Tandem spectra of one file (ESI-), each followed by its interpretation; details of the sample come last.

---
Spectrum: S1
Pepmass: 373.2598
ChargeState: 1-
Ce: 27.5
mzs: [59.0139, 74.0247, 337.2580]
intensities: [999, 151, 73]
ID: Composition C20H37O6-; not identified further.

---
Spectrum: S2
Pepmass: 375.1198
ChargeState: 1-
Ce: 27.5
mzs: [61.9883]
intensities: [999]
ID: Formula only (level 4): ion C18H19N2O7-; adduct uncertain.

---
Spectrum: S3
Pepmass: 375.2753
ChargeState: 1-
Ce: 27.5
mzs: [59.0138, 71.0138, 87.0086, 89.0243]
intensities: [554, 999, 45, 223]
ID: Likely formula C20H40O6 ([M-H]-, ion C20H39O6-). Class: Fatty Acyls.
Chance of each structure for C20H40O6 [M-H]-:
  2-(hydroxymethyl)-6-tetradecoxyoxane-3,4,5-triol, CCCCCCCCCCCCCCOC1OC(CO)C(O)C(O)C1O, p=0.22
  6-(hydroxymethyl)-4-tetradecoxyoxane-2,3,5-triol, CCCCCCCCCCCCCCOC1C(O)C(O)OC(CO)C1O, p=0.04
  not listed, p=0.74

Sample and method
Study organism: Zea mays
Mass spectrometer: Q Exactive
Study: Reference metabolome of Zea mays, several tissues, redundant spectra removed
